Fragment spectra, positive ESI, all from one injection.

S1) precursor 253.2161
{"peak_list": {"127.075": [15, "C7H11O2+ (C9H18 lost)"], "135.117": [28, "C10H15+ (C6H14O2 lost)"], "141.091": [95, "C8H13O2+ (C8H16 lost)"], "153.128": [11, "C10H17O+ (C6H12O lost)"], "169.123": [12, "C10H17O2+ (C6H12 lost)"], "191.179": [16, "C14H23+ (C2H6O2 lost)"], "197.154": [48, "C12H21O2+ (C4H8 lost)"], "209.190": [41, "C14H25O+ (C2H4O lost)"], "235.112": 18, "253.216": [100, "C16H29O2+ (precursor)"]}}
ID: Ion formula C16H29O2+; adduct and structure open. Elutes at 1156 s.

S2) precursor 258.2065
{"peak_list": {"83.086": 4, "95.085": [5, "C7H11+ (C7H17NO3 lost)"], "97.101": 4, "163.148": [16, "C12H19+ (C2H9NO3 lost)"], "173.133": [5, "C13H17+ (CH11NO3 lost)"], "180.175": [20, "C12H22N+ (C2H6O3 lost)"], "181.159": [10, "C12H21O+ (C2H7NO2 lost)"], "198.185": [5, "C12H24NO+ (C2H4O2 lost)"], "226.180": [100, "C13H24NO2+ (CH4O lost)"], "258.207": [3, "C14H28NO3+ (precursor)"]}}
ID: Likely formula C14H27NO3 ([M+H]+, ion C14H28NO3+). Likely class: Fatty Acyls. Elutes at 1073 s.
Structure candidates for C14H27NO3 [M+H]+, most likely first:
  COC(=O)CCCCCCCCCCCC(N)=O (in silico): 9%
  14-amino-14-oxotetradecanoic acid, NC(=O)CCCCCCCCCCCCC(=O)O (in silico): 3%
  something else: 88%

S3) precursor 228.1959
{"peak_list": {"81.070": [28, "C6H9+ (C7H17NO2 lost)"], "83.086": [31, "C6H11+ (C7H15NO2 lost)"], "95.086": [83, "C7H11+ (C6H15NO2 lost)"], "97.101": [28, "C7H13+ (C6H13NO2 lost)"], "109.101": [65, "C8H13+ (C5H13NO2 lost)"], "133.101": [19, "C10H13+ (C3H13NO2 lost)"], "175.148": [100, "C13H19+ (2 H2O + NH3 lost)"], "193.159": [57, "C13H21O+ (H2O + NH3 lost)"], "211.169": [21, "C13H23O2+ (NH3 lost)"], "228.196": [35, "C13H26NO2+ (precursor)"]}}
ID: Ion formula C13H26NO2+; adduct and structure open. Likely class: Fatty Acyls. Elutes at 1011 s.

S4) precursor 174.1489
{"peak_list": {"69.070": [19, "C5H9+ (C4H11NO2 lost)"], "97.065": [21, "C6H9O+ (C3H11NO lost)"], "97.101": [18, "C7H13+ (C2H7NO2 lost)"], "110.105": 17, "111.117": [20, "C8H15+ (CH5NO2 lost)"], "121.101": [29, "C9H13+ (2 H2O + NH3 lost)"], "139.076": 17, "139.112": [100, "C9H15O+ (H2O + NH3 lost)"], "157.086": 19, "157.122": [62, "C9H17O2+ (NH3 lost)"]}}
ID: Likely formula C9H16O2 ([M+NH4]+, ion C9H20NO2+). Likely class: Lactones. Elutes at 1046 s.
Structure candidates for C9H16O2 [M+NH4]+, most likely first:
  -Nonanolactone, CCCCCC1CCC(=O)O1: 18%
  3-Methyl-4-octanolide, CCCCC1OC(=O)CC1C: 11%
  6-methyl-6-propyloxan-2-one, CCCC1(C)CCCC(=O)O1: 7%
  6,6-diethyloxan-2-one, CCC1(CC)CCCC(=O)O1: 6%
  4-methyl-4-pentyloxetan-2-one, CCCCCC1(C)CC(=O)O1: 4%
  something else: 54%

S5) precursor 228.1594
{"peak_list": {"57.070": [5, "C4H9+ (C8H13NO3 lost)"], "86.096": [5, "C5H12N+ (C7H10O3 lost)"], "141.091": [11, "C8H13O2+ (C4H9NO lost)"], "154.086": [19, "C8H12NO2+ (C4H10O lost)"], "172.097": [19, "C8H14NO3+ (C4H8 lost)"], "175.148": 4, "182.154": [9, "C11H20NO+ (CH2O2 lost)"], "220.124": 3, "220.134": 4, "228.160": [100, "C12H22NO3+ (precursor)"]}}
ID: Ion formula C12H22NO3+; adduct and structure open. Elutes at 969 s.

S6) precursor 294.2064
{"peak_list": {"137.060": [5, "C8H9O2+ (C9H19NO lost)"], "165.055": [14, "C9H9O3+ (C8H19N lost)"], "193.123": [9, "C12H17O2+ (C5H11NO lost)"], "221.117": [100, "C13H17O3+ (C4H11N lost)"], "277.180": [20, "C17H25O3+ (NH3 lost)"]}}
ID: Ion formula C17H28NO3+; adduct and structure open. Elutes at 1241 s.

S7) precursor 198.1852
{"peak_list": {"69.070": [12, "C5H9+ (C7H15NO lost)"], "83.086": [23, "C6H11+ (C6H13NO lost)"], "97.101": [19, "C7H13+ (C5H11NO lost)"], "107.085": [13, "C8H11+ (C4H13NO lost)"], "109.101": [18, "C8H13+ (C4H11NO lost)"], "114.091": [13, "C6H12NO+ (C6H12 lost)"], "139.112": [11, "C9H15O+ (C3H9N lost)"], "163.148": [49, "C12H19+ (H2O + NH3 lost)"], "181.159": [38, "C12H21O+ (NH3 lost)"], "198.185": [100, "C12H24NO+ (precursor)"]}}
ID: Ion formula C12H24NO+; adduct and structure open. May be an in-source fragment. Elutes at 937 s.

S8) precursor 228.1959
{"peak_list": {"81.070": [27, "C6H9+ (C7H17NO2 lost)"], "83.086": [26, "C6H11+ (C7H15NO2 lost)"], "95.086": [75, "C7H11+ (C6H15NO2 lost)"], "97.101": [27, "C7H13+ (C6H13NO2 lost)"], "109.101": [62, "C8H13+ (C5H13NO2 lost)"], "151.148": [22, "C11H19+ (C2H7NO2 lost)"], "175.148": [100, "C13H19+ (2 H2O + NH3 lost)"], "193.159": [50, "C13H21O+ (H2O + NH3 lost)"], "211.169": [20, "C13H23O2+ (NH3 lost)"], "228.196": [34, "C13H26NO2+ (precursor)"]}}
ID: Ion formula C13H26NO2+; adduct and structure open. Likely class: Fatty Acyls. Elutes at 1185 s.

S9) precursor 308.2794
{"peak_list": {"71.086": [7, "C5H11+"], "85.101": [10, "C6H13+"], "89.060": 57, "101.060": [7, "C5H9O2+"], "133.086": 9, "133.962": 6, "151.097": [100, "C6H15O4+ (C10H23N lost)"], "221.245": 10, "270.308": 5, "291.254": [6, "C16H35O4+ (NH3 lost)"]}}
ID: Likely formula C16H34O4 ([M+NH4]+, ion C16H38NO4+). Likely class: Organooxygen compounds. Elutes at 1265 s.
Structure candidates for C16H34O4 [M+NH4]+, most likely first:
  2-[2-(2-decoxyethoxy)ethoxy]ethanol, CCCCCCCCCCOCCOCCOCCO: 17%
  2-[2-(2-decan-2-yloxyethoxy)ethoxy]ethanol, CCCCCCCCC(C)OCCOCCOCCO: 13%
  2-[2-(2-decan-3-yloxyethoxy)ethoxy]ethanol, CCCCCCCC(CC)OCCOCCOCCO: 4%
  something else: 66%

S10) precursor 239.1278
{"peak_list": {"57.070": 3, "59.049": [31, "C3H7O+ (C10H12O3 lost)"], "95.086": 3, "105.034": [58, "C7H5O+ (C6H14O3 lost)"], "105.070": [4, "C8H9+ (C5H10O4 lost)"], "119.085": [13, "C9H11+ (C4H8O4 lost)"], "123.081": 4, "163.075": [100, "C10H11O2+ (C3H8O2 lost)"], "217.098": 4, "221.190": 4}}
ID: Likely formula C13H18O4 ([M+H]+, ion C13H19O4+). Elutes at 963 s.
Structure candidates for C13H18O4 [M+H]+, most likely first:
  2-[2-(2-methoxyethoxy)ethoxy]-1-phenylethanone, COCCOCCOCC(=O)c1ccccc1: 14%
  1-(2-hydroxypropoxy)propan-2-yl benzoate, CC(O)COCC(C)OC(=O)c1ccccc1: 9%
  something else: 77%

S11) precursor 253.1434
{"peak_list": {"57.070": [9, "C4H9+ (C10H12O4 lost)"], "123.044": [13, "C7H7O2+ (C7H14O2 lost)"], "137.060": [10, "C8H9O2+ (C6H12O2 lost)"], "165.055": [100, "C9H9O3+ (C5H12O lost)"], "197.081": [11, "C10H13O4+ (C4H8 lost)"], "221.117": [37, "C13H17O3+ (CH4O lost)"], "253.142": [3, "C14H21O4+ (precursor)"]}}
ID: Likely formula C14H20O4 ([M+H]+, ion C14H21O4+). Elutes at 1230 s.

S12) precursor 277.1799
{"peak_list": {"57.070": [5, "C4H9+"], "137.060": [10, "C8H9O2+ (C9H16O lost)"], "161.096": 3, "165.055": [25, "C9H9O3+ (C8H16 lost)"], "175.112": [4, "C12H15O+ (C5H10O2 lost)"], "179.107": 2, "193.122": [13, "C12H17O2+ (C5H8O lost)"], "221.117": [100, "C13H17O3+ (C4H8 lost)"], "235.170": 2, "277.180": [74, "C17H25O3+ (precursor)"]}}
ID: Ion formula C17H25O3+; adduct and structure open. Possibly an in-source product of S6. Elutes at 1241 s.

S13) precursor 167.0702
{"peak_list": {"107.049": [100, "C7H7O+ (C2H4O2 lost)"], "107.086": 19, "111.021": 10, "121.065": [9, "C8H9O+ (CH2O2 lost)"], "121.101": 19, "139.075": [9, "C8H11O2+ (CO lost)"], "149.023": 8, "149.096": 13, "149.133": 12, "167.070": [10, "C9H11O3+ (precursor)"]}}
ID: Ion formula C9H11O3+; adduct and structure open. Elutes at 1202 s.

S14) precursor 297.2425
{"peak_list": {"95.086": [17, "C7H11+"], "109.101": [35, "C8H13+ (C10H20O3 lost)"], "121.101": [12, "C9H13+ (C9H20O3 lost)"], "149.133": [14, "C11H17+ (C7H16O3 lost)"], "233.226": [11, "C17H29+ (CH2O2 + H2O lost)"], "241.135": 33, "243.211": [12, "C18H27+ (3 H2O lost)"], "261.221": [19, "C18H29O+ (2 H2O lost)"], "279.232": [100, "C18H31O2+ (H2O lost)"], "297.242": [11, "C18H33O3+ (precursor)"]}}
ID: Ion formula C18H33O3+; adduct and structure open. Elutes at 1250 s.

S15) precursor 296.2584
{"peak_list": {"95.085": [10, "C7H11+"], "123.117": [12, "C9H15+ (C9H19NO2 lost)"], "149.060": 14, "167.070": 18, "173.132": 11, "177.164": [56, "C13H21+ (C5H13NO2 lost)"], "187.148": 14, "203.180": [47, "C15H23+ (C3H11NO2 lost)"], "243.211": [100, "C18H27+ (2 H2O + NH3 lost)"], "261.221": [95, "C18H29O+ (H2O + NH3 lost)"]}}
ID: Likely formula C18H30O2 ([M+NH4]+, ion C18H34NO2+). Elutes at 1205 s.

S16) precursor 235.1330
{"peak_list": {"57.070": [5, "C4H9+ (C10H10O3 lost)"], "101.060": [22, "C5H9O2+ (C9H10O lost)"], "123.044": [5, "C7H7O2+ (C7H12O lost)"], "155.118": 4, "161.096": [100, "C11H13O+ (C3H6O2 lost)"], "175.112": [5, "C12H15O+ (C2H4O2 lost)"], "179.106": [22, "C11H15O2+ (C3H4O lost)"], "216.147": 16, "217.195": 8, "235.132": [6, "C14H19O3+ (precursor)"]}}
ID: Ion formula C14H19O3+; adduct and structure open. Likely class: Benzene and substituted derivatives. Elutes at 1232 s.
Structure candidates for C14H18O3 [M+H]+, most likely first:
  ethyl 2-(4-tert-butylphenyl)-2-oxoacetate, CCOC(=O)C(=O)c1ccc(C(C)(C)C)cc1: 30%
  something else: 70%

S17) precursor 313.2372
{"peak_list": {"85.101": [42, "C6H13+"], "95.086": [22, "C7H11+"], "113.096": [97, "C7H13O+"], "121.101": [24, "C9H13+ (C9H20O4 lost)"], "139.112": [24, "C9H15O+ (C9H18O3 lost)"], "155.107": [19, "C9H15O2+ (C9H18O2 lost)"], "165.127": [22, "C11H17O+ (C7H16O3 lost)"], "216.812": 29, "277.216": [62, "C18H29O2+ (2 H2O lost)"], "295.227": [100, "C18H31O3+ (H2O lost)"]}}
ID: Ion formula C18H33O4+; adduct and structure open. Elutes at 1011 s.

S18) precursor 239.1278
{"peak_list": {"105.034": [67, "C7H5O+ (C6H14O3 lost)"], "105.070": [17, "C8H9+ (C5H10O4 lost)"], "119.086": [39, "C9H11+ (C4H8O4 lost)"], "121.101": [11, "C9H13+ (C4H6O4 lost)"], "123.081": [14, "C8H11O+ (C5H8O3 lost)"], "163.075": [100, "C10H11O2+ (C3H8O2 lost)"], "179.107": [10, "C11H15O2+ (C2H4O2 lost)"], "216.217": 28, "221.084": 11, "239.128": [11, "C13H19O4+ (precursor)"]}}
ID: Likely formula C13H18O4 ([M+H]+, ion C13H19O4+). Likely class: Benzene and substituted derivatives. Elutes at 939 s.
Structure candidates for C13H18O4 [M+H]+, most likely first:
  1-(2-hydroxypropoxy)propan-2-yl benzoate, CC(O)COCC(C)OC(=O)c1ccccc1: 16%
  2-(2-hydroxypropoxy)propyl benzoate, CC(O)COC(C)COC(=O)c1ccccc1: 3%
  3-(3-hydroxypropoxy)propyl benzoate, O=C(OCCCOCCCO)c1ccccc1: 3%
  something else: 78%

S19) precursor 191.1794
{"peak_list": {"59.049": 10, "83.086": [11, "C6H11+ (C8H12 lost)"], "91.054": [7, "C7H7+ (C7H16 lost)"], "93.070": [17, "C7H9+ (C7H14 lost)"], "107.086": [31, "C8H11+ (C6H12 lost)"], "119.086": [15, "C9H11+ (C5H12 lost)"], "121.101": [27, "C9H13+ (C5H10 lost)"], "135.117": [100, "C10H15+ (C4H8 lost)"], "149.133": [11, "C11H17+ (C3H6 lost)"], "191.179": [36, "C14H23+ (precursor)"]}}
ID: Ion formula C14H23+; adduct and structure open. Elutes at 1114 s.

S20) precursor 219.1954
{"peak_list": {"55.055": [5, "C4H7+ (C8H20O3 lost)"], "67.054": [9, "C5H7+ (C7H20O3 lost)"], "69.070": [29, "C5H9+ (C7H18O3 lost)"], "73.065": [100, "C4H9O+ (C8H18O2 lost)"], "95.049": 9, "95.086": [53, "C7H11+ (C5H16O3 lost)"], "105.045": 4, "111.117": [51, "C8H15+ (C4H12O3 lost)"], "127.112": 13, "141.001": 16}}
ID: Likely formula C12H26O3 ([M+H]+, ion C12H27O3+). Elutes at 1165 s.
Structure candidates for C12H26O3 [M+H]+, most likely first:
  8,8-Dimethoxy-2,6-dimethyl-2-octanol, COC(CC(C)CCCC(C)(C)O)OC: 14%
  something else: 86%

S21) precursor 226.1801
{"peak_list": {"81.070": [9, "C6H9+ (C7H15NO2 lost)"], "83.086": [10, "C6H11+ (C7H13NO2 lost)"], "95.086": [9, "C7H11+ (C6H13NO2 lost)"], "107.086": [8, "C8H11+ (C5H13NO2 lost)"], "121.101": [7, "C9H13+ (C4H11NO2 lost)"], "163.148": [22, "C12H19+ (CH5NO2 lost)"], "180.175": [46, "C12H22N+ (CH2O2 lost)"], "181.159": [9, "C12H21O+ (CH3NO lost)"], "198.185": 9, "226.180": [100, "C13H24NO2+ (precursor)"]}}
ID: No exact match. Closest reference: Brassylic acid, O=C(O)CCCCCCCCCCCC(=O)O ([M+H-H2O]+ 227.1642), shifted by -0.9840 (+HN -O). Ion formula C13H24NO2+. The formula is firmer than the structure. Elutes at 936 s.

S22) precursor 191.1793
{"peak_list": {"59.049": 8, "83.086": [12, "C6H11+ (C8H12 lost)"], "93.070": [16, "C7H9+ (C7H14 lost)"], "105.070": [6, "C8H9+ (C6H14 lost)"], "107.086": [37, "C8H11+ (C6H12 lost)"], "119.086": [19, "C9H11+ (C5H12 lost)"], "121.101": [28, "C9H13+ (C5H10 lost)"], "135.117": [100, "C10H15+ (C4H8 lost)"], "149.133": [13, "C11H17+ (C3H6 lost)"], "191.179": [34, "C14H23+ (precursor)"]}}
ID: Ion formula C14H23+; adduct and structure open. May be an in-source fragment. Elutes at 1137 s.

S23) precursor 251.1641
{"peak_list": {"57.070": [11, "C4H9+ (C11H14O3 lost)"], "59.049": [28, "C3H7O+ (C12H16O2 lost)"], "98.984": 8, "117.091": [9, "C6H13O2+ (C9H10O lost)"], "139.039": [13, "C7H7O3+ (C8H16 lost)"], "152.047": [6, "C8H8O3+•"], "191.180": 7, "195.102": [48, "C11H15O3+ (C4H8 lost)"], "221.238": 5, "251.164": [100, "C15H23O3+ (precursor)"]}}
ID: Likely formula C15H22O3 ([M+H]+, ion C15H23O3+). Elutes at 1154 s.
Structure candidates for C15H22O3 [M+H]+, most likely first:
  3,5-Di-Tert-Butyl-4-Hydroxybenzoic Acid, CC(C)(C)c1cc(C(=O)O)cc(C(C)(C)C)c1O: 36%
  something else: 64%

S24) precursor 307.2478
{"peak_list": {"57.070": [11, "C4H9+"], "59.049": [100, "C3H7O+"], "115.112": [27, "C7H15O+ (C9H20O4 lost)"], "117.091": [11, "C6H13O2+ (C10H22O3 lost)"], "121.028": 13, "133.101": [10, "C10H13+ (C6H22O5 lost)"], "159.081": 12, "173.154": [19, "C10H21O2+ (C6H14O3 lost)"], "221.236": 8, "288.968": 14}}
ID: Likely formula C16H34O5 ([M+H]+, ion C16H35O5+). Likely class: Organooxygen compounds. Elutes at 1084 s.
Structure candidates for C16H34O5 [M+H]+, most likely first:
  CCCCOCC(C)OCC(C)OCC(C)OCC(C)O: 30%
  3-[3-[3-(3-butoxypropoxy)propoxy]propoxy]propan-1-ol, CCCCOCCCOCCCOCCCOCCCO: 24%
  2-[2-[2-(2-butoxypropoxy)propoxy]propoxy]propan-1-ol, CCCCOC(C)COC(C)COC(C)COC(C)CO: 5%
  something else: 41%

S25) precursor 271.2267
{"peak_list": {"73.028": [29, "C3H5O2+ (C13H26O lost)"], "83.086": [13, "C6H11+ (C10H20O3 lost)"], "85.101": [100, "C6H13+ (C10H18O3 lost)"], "95.086": [20, "C7H11+ (C9H20O3 lost)"], "135.117": [33, "C10H15+ (C6H16O3 lost)"], "153.127": [20, "C10H17O+ (C6H14O2 lost)"], "157.122": [88, "C9H17O2+ (C7H14O lost)"], "191.180": [14, "C14H23+ (C2H8O3 lost)"], "209.190": [20, "C14H25O+ (C2H6O2 lost)"], "271.226": [17, "C16H31O3+ (precursor)"]}}
ID: Ion formula probably C16H31O3+. Elutes at 1138 s.

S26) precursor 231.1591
{"peak_list": {"57.070": [30, "C4H9+ (C8H14O4 lost)"], "83.959": 8, "91.941": 7, "101.023": [100, "C4H5O3+ (C8H18O lost)"], "111.044": [8, "C6H7O2+ (C6H16O2 lost)"], "111.117": [7, "C8H15+ (C4H8O4 lost)"], "119.034": [32, "C4H7O4+ (C8H16 lost)"], "121.101": [8, "C9H13+ (C3H10O4 lost)"], "139.112": [31, "C9H15O+ (C3H8O3 lost)"], "217.144": [22, "C11H21O4+ (CH2 lost)"]}}
ID: Likely formula C12H22O4 ([M+H]+, ion C12H23O4+). Elutes at 1228 s.
Structure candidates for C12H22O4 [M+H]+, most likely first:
  Dibutyl succinate, CCCCOC(=O)CCC(=O)OCCCC: 33%
  Diisobutyl succinate, CC(C)COC(=O)CCC(=O)OCC(C)C: 9%
  bis(2-methylpropyl) 2-methylpropanedioate, CC(C)COC(=O)C(C)C(=O)OCC(C)C: 3%
  something else: 55%

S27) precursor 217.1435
{"peak_list": {"69.070": [36, "C5H9+ (C6H12O4 lost)"], "89.060": [20, "C4H9O2+ (C7H12O2 lost)"], "97.101": [36, "C7H13+ (C4H8O4 lost)"], "111.044": [37, "C6H7O2+ (C5H14O2 lost)"], "111.117": [57, "C8H15+ (C3H6O4 lost)"], "125.096": [68, "C8H13O+ (C3H8O3 lost)"], "129.055": [21, "C6H9O3+ (C5H12O lost)"], "155.070": [89, "C8H11O3+ (C3H10O lost)"], "173.081": [100, "C8H13O4+ (C3H8 lost)"], "203.128": [62, "C10H19O4+ (CH2 lost)"]}}
ID: Likely formula C11H20O4 ([M+H]+, ion C11H21O4+). Elutes at 1097 s.

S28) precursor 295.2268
{"peak_list": {"71.086": [6, "C5H11+"], "81.070": [6, "C6H9+"], "95.086": [7, "C7H11+"], "99.080": [9, "C6H11O+ (C12H20O2 lost)"], "121.101": [8, "C9H13+ (C9H18O3 lost)"], "135.117": [6, "C10H15+ (C8H16O3 lost)"], "151.112": [11, "C10H15O+ (C8H16O2 lost)"], "165.127": [6, "C11H17O+ (C7H14O2 lost)"], "277.217": [45, "C18H29O2+ (H2O lost)"], "295.227": [100, "C18H31O3+ (precursor)"]}}
ID: Ion formula C18H31O3+; adduct and structure open. Elutes at 1074 s.

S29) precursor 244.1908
{"peak_list": {"81.070": 3, "83.086": 3, "95.086": 3, "97.101": 3, "163.148": [12, "C12H19+ (CH7NO3 lost)"], "173.133": 3, "180.175": [19, "C12H22N+ (CH2O2 + H2O lost)"], "181.159": [5, "C12H21O+ (CH5NO2 lost)"], "198.185": [5, "C12H24NO+ (CH2O2 lost)"], "226.180": [100, "C13H24NO2+ (H2O lost)"]}}
ID: Likely formula C13H25NO3 ([M+H]+, ion C13H26NO3+). Likely class: Fatty Acyls. Elutes at 936 s.
Structure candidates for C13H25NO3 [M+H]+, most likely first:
  13-amino-13-oxotridecanoic acid, NC(=O)CCCCCCCCCCCC(=O)O (in silico): 21%
  something else: 79%

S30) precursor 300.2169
{"peak_list": {"59.049": 3, "121.065": [21, "C8H9O+ (C8H21NO3 lost)"], "149.096": [100, "C10H13O+ (C6H17NO3 lost)"], "189.128": 3, "207.138": [13, "C13H19O2+ (C3H11NO2 lost)"], "257.065": 2, "283.192": 2}}
ID: Ion formula C16H30NO4+; adduct and structure open. Elutes at 1106 s.

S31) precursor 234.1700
{"peak_list": {"97.101": [12, "C7H13+ (C4H11NO4 lost)"], "111.044": [9, "C6H7O2+ (C5H17NO2 lost)"], "111.117": [10, "C8H15+ (C3H9NO4 lost)"], "125.096": [33, "C8H13O+ (C3H11NO3 lost)"], "153.092": [9, "C9H13O2+ (C2H11NO2 lost)"], "155.070": 15, "173.081": 23, "203.128": [100, "C10H19O4+ (CH5N lost)"], "217.107": 73, "217.144": [10, "C11H21O4+ (NH3 lost)"]}}
ID: Likely formula C11H20O4 ([M+NH4]+, ion C11H24NO4+). Elutes at 1096 s.
Structure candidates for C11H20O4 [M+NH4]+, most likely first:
  Dimethyl azelate, COC(=O)CCCCCCCC(=O)OC: 6%
  dimethyl 2-hexylpropanedioate, CCCCCCC(C(=O)OC)C(=O)OC: 5%
  dimethyl 2-(4-methylpentyl)propanedioate, COC(=O)C(CCCC(C)C)C(=O)OC: 4%
  10-Methoxy-10-oxodecanoic acid, COC(=O)CCCCCCCCC(=O)O: 3%
  something else: 82%

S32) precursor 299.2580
{"peak_list": {"71.086": [70, "C5H11+"], "81.070": [79, "C6H9+"], "95.086": [87, "C7H11+"], "97.101": [64, "C7H13+"], "109.101": [61, "C8H13+ (C10H22O3 lost)"], "141.127": [82, "C9H17O+ (C9H18O2 lost)"], "155.143": [88, "C10H19O+ (C8H16O2 lost)"], "245.226": [73, "C18H29+ (3 H2O lost)"], "263.237": [58, "C18H31O+ (2 H2O lost)"], "299.258": [100, "C18H35O3+ (precursor)"]}}
ID: Ion formula C18H35O3+; adduct and structure open. Elutes at 1206 s.

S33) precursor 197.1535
{"peak_list": {"57.070": [20, "C4H9+ (C8H12O2 lost)"], "81.070": [16, "C6H9+ (C6H12O2 lost)"], "95.086": [34, "C7H11+ (C5H10O2 lost)"], "109.101": [38, "C8H13+ (C4H8O2 lost)"], "123.117": [18, "C9H15+ (C3H6O2 lost)"], "137.133": [17, "C10H17+ (C2H4O2 lost)"], "141.091": [94, "C8H13O2+ (C4H8 lost)"], "179.107": 16, "179.143": [15, "C12H19O+ (H2O lost)"], "197.154": [100, "C12H21O2+ (precursor)"]}}
ID: Likely formula C12H20O2 ([M+H]+, ion C12H21O2+). Elutes at 1138 s.

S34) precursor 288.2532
{"peak_list": {"95.086": [57, "C7H11+ (C9H23NO3 lost)"], "97.065": [15, "C6H9O+ (C10H25NO2 lost)"], "107.086": [21, "C8H11+ (C8H23NO3 lost)"], "109.101": [36, "C8H13+ (C8H21NO3 lost)"], "121.101": [18, "C9H13+ (C7H21NO3 lost)"], "125.096": [12, "C8H13O+ (C8H21NO2 lost)"], "135.117": [100, "C10H15+ (C6H19NO3 lost)"], "153.127": [58, "C10H17O+ (C6H17NO2 lost)"], "191.179": [44, "C14H23+ (C2H11NO3 lost)"], "209.190": [30, "C14H25O+ (C2H9NO2 lost)"]}}
ID: Likely formula C16H30O3 ([M+NH4]+, ion C16H34NO3+). Elutes at 1137 s.
Structure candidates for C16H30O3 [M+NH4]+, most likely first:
  7-(2-hydroxyethoxy)-2,4,7,9-tetramethyldec-5-yn-4-ol, CC(C)CC(C)(O)C#CC(C)(CC(C)C)OCCO: 18%
  something else: 82%

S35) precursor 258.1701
{"peak_list": {"57.070": 2, "111.081": [14, "C7H11O+ (C6H13NO3 lost)"], "139.075": [73, "C8H11O2+ (C5H13NO2 lost)"], "151.148": [5, "C11H19+ (C2H5NO4 lost)"], "195.138": [100, "C12H19O2+ (CH5NO2 lost)"], "223.133": [25, "C13H19O3+ (H2O + NH3 lost)"], "241.144": [89, "C13H21O4+ (NH3 lost)"]}}
ID: Ion formula C13H24NO4+; adduct and structure open. Elutes at 944 s.

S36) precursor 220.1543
{"peak_list": {"83.086": [17, "C6H11+ (C4H11NO4 lost)"], "111.081": [20, "C7H11O+ (C3H11NO3 lost)"], "139.076": [13, "C8H11O2+ (C2H11NO2 lost)"], "141.000": 7, "149.084": 8, "157.086": [14, "C8H13O3+ (C2H9NO lost)"], "189.112": [100, "C9H17O4+ (CH5N lost)"], "203.128": [18, "C10H19O4+ (NH3 lost)"], "205.159": 47, "216.194": 7}}
ID: Likely formula C10H18O4 ([M+NH4]+, ion C10H22NO4+). Likely class: Fatty Acyls. Elutes at 1022 s.
Structure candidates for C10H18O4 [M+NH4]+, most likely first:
  Dimethyl suberate, COC(=O)CCCCCCC(=O)OC: 43%
  COC(=O)CCCCCCCC(=O)O: 4%
  Sebacic acid, O=C(O)CCCCCCCCC(=O)O: 3%
  something else: 50%

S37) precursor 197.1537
{"peak_list": {"57.070": [23, "C4H9+ (C8H12O2 lost)"], "81.070": [26, "C6H9+ (C6H12O2 lost)"], "95.086": [44, "C7H11+ (C5H10O2 lost)"], "109.101": [25, "C8H13+ (C4H8O2 lost)"], "123.117": [21, "C9H15+ (C3H6O2 lost)"], "137.133": [20, "C10H17+ (C2H4O2 lost)"], "141.091": [45, "C8H13O2+ (C4H8 lost)"], "161.133": [23, "C12H17+ (2 H2O lost)"], "179.143": [21, "C12H19O+ (H2O lost)"], "197.154": [100, "C12H21O2+ (precursor)"]}}
ID: Ion formula C12H21O2+; adduct and structure open. Elutes at 1183 s.

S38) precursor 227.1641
{"peak_list": {"69.070": [80, "C5H9+ (C8H14O3 lost)"], "83.086": [75, "C6H11+ (C7H12O3 lost)"], "97.101": [48, "C7H13+ (C6H10O3 lost)"], "107.086": [64, "C8H11+ (C5H12O3 lost)"], "109.101": [62, "C8H13+ (C5H10O3 lost)"], "135.117": [100, "C10H15+ (C3H8O3 lost)"], "149.133": [78, "C11H17+ (C2H6O3 lost)"], "153.127": [69, "C10H17O+ (C3H6O2 lost)"], "191.179": 65, "209.154": [70, "C13H21O2+ (H2O lost)"]}}
ID: Likely formula C13H22O3 ([M+H]+, ion C13H23O3+). Elutes at 1055 s.

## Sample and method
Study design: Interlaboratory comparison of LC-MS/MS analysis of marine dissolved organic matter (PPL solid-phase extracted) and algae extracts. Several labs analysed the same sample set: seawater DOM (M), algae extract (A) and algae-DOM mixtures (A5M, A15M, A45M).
Method: laboratory 24
Run type: blank
Title: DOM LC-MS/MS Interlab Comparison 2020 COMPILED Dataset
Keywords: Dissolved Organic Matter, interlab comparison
